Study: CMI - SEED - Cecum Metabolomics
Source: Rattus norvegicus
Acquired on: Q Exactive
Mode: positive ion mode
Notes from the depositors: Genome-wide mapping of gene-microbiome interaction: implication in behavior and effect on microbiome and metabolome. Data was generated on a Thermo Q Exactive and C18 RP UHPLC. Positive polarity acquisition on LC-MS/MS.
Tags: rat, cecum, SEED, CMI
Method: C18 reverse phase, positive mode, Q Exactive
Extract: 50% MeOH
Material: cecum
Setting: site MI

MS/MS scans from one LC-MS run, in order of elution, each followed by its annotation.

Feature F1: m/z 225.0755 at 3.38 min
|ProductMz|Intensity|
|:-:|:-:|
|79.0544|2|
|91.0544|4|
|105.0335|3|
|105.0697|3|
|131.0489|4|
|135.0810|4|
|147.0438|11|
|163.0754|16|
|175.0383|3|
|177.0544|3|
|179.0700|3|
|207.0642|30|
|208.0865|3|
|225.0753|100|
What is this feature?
Likely formula C11H12O5 ([M+H]+, ion C11H13O5+).
Peak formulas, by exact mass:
- 79.0544: C6H7+ (C5H6O5 lost)
- 91.0544: C7H7+ (C4H6O5 lost)
- 105.0335: C7H5O+ (C4H8O4 lost)
- 105.0697: C8H9+ (C3H4O5 lost)
- 131.0489: C9H7O+ (C2H6O4 lost)
- 135.0810: C9H11O+ (C2H2O4 lost)
- 147.0438: C9H7O2+ (C2H6O3 lost)
- 163.0754: C10H11O2+ (CH2O3 lost)
- 175.0383: C10H7O3+ (CH6O2 lost)
- 177.0544: C10H9O3+ (CH4O2 lost)
- 179.0700: C10H11O3+ (CH2O2 lost)
- 207.0642: C11H11O4+ (H2O lost)
- 225.0753: C11H13O5+ precursor
Ranked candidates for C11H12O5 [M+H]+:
- Multiforisin A, CC=Cc1oc(=O)c(CO)c(OC)c1C=O, p=27%
- Erinaceolactone F, COc1cc2c(c(O)c1CCO)COC2=O, p=13%
- none of these, p=60%

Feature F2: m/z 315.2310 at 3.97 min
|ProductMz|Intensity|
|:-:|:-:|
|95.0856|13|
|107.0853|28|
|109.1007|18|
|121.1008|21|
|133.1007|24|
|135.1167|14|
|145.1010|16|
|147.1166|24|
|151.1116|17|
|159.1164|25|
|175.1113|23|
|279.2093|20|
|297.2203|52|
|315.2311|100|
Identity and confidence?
Level 3: related to the [M+H-H2O]+ ion of 9-acetyl-17-hydroxy-10,14-dimethyl-20-oxahexacyclo[11.9.0.0<2,10>.0<4,9>.0<14, 19>.0<19,21>]docosane, CC(=O)C12CCCCC1CC1C3CC4OC45CC(O)CCC5(C)C3CCC12C, with -C4H6 (-54.0470 Da). That gives C21H31O2+. The scaffold is a hypothesis.
Peak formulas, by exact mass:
- 95.0856: C7H11+
- 107.0853: C8H11+
- 109.1007: C8H13+
- 121.1008: C9H13+ (C12H18O2 lost)
- 133.1007: C10H13+ (C11H18O2 lost)
- 135.1167: C10H15+ (C11H16O2 lost)
- 145.1010: C11H13+ (C10H18O2 lost)
- 147.1166: C11H15+ (C10H16O2 lost)
- 151.1116: C10H15O+ (C11H16O lost)
- 159.1164: C12H15+ (C9H16O2 lost)
- 279.2093: C21H27+ (2 H2O lost)
- 297.2203: C21H29O+ (H2O lost)
- 315.2311: C21H31O2+ precursor

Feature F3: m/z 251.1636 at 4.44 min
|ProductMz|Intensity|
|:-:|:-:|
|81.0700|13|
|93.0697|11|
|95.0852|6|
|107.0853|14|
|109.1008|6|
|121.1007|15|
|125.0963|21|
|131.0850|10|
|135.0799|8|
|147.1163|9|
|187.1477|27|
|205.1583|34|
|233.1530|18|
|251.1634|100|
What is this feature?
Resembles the [M+H-H2O]+ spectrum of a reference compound (CCC=CC=CC1(C)OC(CC(CO)OC)=CC1=O, m/z 249.1485); the precursor differs by +H2. That gives C15H23O3+. The scaffold is a hypothesis.
Peak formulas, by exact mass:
- 81.0700: C6H9+ (C9H14O3 lost)
- 93.0697: C7H9+ (C8H14O3 lost)
- 95.0852: C7H11+ (C8H12O3 lost)
- 107.0853: C8H11+ (C7H12O3 lost)
- 109.1008: C8H13+ (C7H10O3 lost)
- 121.1007: C9H13+ (C6H10O3 lost)
- 125.0963: C8H13O+ (C7H10O2 lost)
- 131.0850: C10H11+ (C5H12O3 lost)
- 135.0799: C9H11O+ (C6H12O2 lost)
- 147.1163: C11H15+ (C4H8O3 lost)
- 187.1477: C14H19+ (CH2O2 + H2O lost)
- 205.1583: C14H21O+ (CH2O2 lost)
- 233.1530: C15H21O2+ (H2O lost)
- 251.1634: C15H23O3+ precursor

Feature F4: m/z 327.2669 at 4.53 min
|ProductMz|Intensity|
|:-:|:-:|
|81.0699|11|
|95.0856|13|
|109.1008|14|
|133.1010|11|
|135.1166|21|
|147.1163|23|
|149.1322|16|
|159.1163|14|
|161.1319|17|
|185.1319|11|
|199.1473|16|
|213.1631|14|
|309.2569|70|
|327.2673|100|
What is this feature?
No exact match. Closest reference: Lithocholic acid, CC(CCC(=O)O)C1CCC2C3CCC4CC(O)CCC4(C)C3CCC12C ([M+H-2H2O]+ 341.2839), shifted by -14.0157 (-CH2). That gives C23H35O+. The scaffold is a hypothesis.
Peak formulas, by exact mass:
- 81.0699: C6H9+
- 95.0856: C7H11+
- 109.1008: C8H13+
- 133.1010: C10H13+ (C13H22O lost)
- 135.1166: C10H15+ (C13H20O lost)
- 147.1163: C11H15+ (C12H20O lost)
- 149.1322: C11H17+ (C12H18O lost)
- 159.1163: C12H15+ (C11H20O lost)
- 161.1319: C12H17+ (C11H18O lost)
- 185.1319: C14H17+ (C9H18O lost)
- 199.1473: C15H19+ (C8H16O lost)
- 213.1631: C16H21+ (C7H14O lost)
- 309.2569: C23H33+ (H2O lost)
- 327.2673: C23H35O+ precursor

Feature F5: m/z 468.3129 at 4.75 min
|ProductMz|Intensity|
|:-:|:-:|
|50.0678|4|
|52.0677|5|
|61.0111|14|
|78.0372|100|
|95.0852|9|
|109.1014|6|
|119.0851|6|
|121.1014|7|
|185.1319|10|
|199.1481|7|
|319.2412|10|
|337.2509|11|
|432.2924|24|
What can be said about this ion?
Likely formula C26H45NO4S ([M+H]+, ion C26H46NO4S+). Class: Steroids and steroid derivatives.
Peak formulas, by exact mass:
- 61.0111: C2H5S+
- 78.0372: C2H8NS+
- 95.0852: C7H11+
- 109.1014: C8H13+
- 119.0851: C9H11+
- 121.1014: C9H13+
- 185.1319: C14H17+
- 199.1481: C15H19+
- 319.2412: C24H31+ (C2H15NO4S lost)
- 337.2509: C24H33O+ (C2H13NO3S lost)
- 432.2924: C26H42NO2S+ (2 H2O lost)
Ranked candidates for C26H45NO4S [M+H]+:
- CC(CCC(=O)NCCS)C1CCC2C3C(O)C(O)C4CC(O)CCC4(C)C3CCC12C (in silico), p=17%
- CC(CCC(=O)O)C1CCC2C3C(O)CC4CC(NCCS)CCC4(C)C3CC(O)C12C, p=3%
- none of these, p=80%

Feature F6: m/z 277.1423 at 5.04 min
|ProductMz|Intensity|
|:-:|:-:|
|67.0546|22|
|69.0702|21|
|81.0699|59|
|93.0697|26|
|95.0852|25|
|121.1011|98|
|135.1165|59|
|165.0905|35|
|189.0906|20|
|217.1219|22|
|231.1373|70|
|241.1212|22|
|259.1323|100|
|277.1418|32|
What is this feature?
Ion formula probably C16H21O4+.
Peak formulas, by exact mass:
- 67.0546: C5H7+
- 69.0702: C5H9+
- 81.0699: C6H9+ (C10H12O4 lost)
- 93.0697: C7H9+ (C9H12O4 lost)
- 95.0852: C7H11+ (C9H10O4 lost)
- 121.1011: C9H13+ (C7H8O4 lost)
- 135.1165: C10H15+ (C6H6O4 lost)
- 165.0905: C10H13O2+ (C6H8O2 lost)
- 189.0906: C12H13O2+ (C4H8O2 lost)
- 217.1219: C14H17O2+ (C2H4O2 lost)
- 231.1373: C15H19O2+ (CH2O2 lost)
- 241.1212: C16H17O2+ (2 H2O lost)
- 259.1323: C16H19O3+ (H2O lost)
- 277.1418: C16H21O4+ precursor

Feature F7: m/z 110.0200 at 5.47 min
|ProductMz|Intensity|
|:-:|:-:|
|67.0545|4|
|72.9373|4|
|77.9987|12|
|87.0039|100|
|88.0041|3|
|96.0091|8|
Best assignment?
No annotation.

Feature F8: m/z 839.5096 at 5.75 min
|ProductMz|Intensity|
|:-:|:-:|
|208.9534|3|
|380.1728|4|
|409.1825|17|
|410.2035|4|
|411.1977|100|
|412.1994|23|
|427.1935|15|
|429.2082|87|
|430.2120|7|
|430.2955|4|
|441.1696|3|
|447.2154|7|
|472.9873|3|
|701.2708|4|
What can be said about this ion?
Not annotated.

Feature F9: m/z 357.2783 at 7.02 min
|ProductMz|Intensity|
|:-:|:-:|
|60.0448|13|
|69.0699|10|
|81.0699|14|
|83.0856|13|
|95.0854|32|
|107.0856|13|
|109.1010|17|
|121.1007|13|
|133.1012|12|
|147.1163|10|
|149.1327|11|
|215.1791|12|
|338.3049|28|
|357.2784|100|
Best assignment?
Ion formula C24H37O2+; adduct and structure open.
Peak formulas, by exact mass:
- 69.0699: C5H9+
- 81.0699: C6H9+
- 83.0856: C6H11+
- 95.0854: C7H11+
- 107.0856: C8H11+
- 109.1010: C8H13+
- 121.1007: C9H13+
- 133.1012: C10H13+
- 147.1163: C11H15+
- 149.1327: C11H17+
- 215.1791: C16H23+ (C8H14O2 lost)
- 357.2784: C24H37O2+ precursor
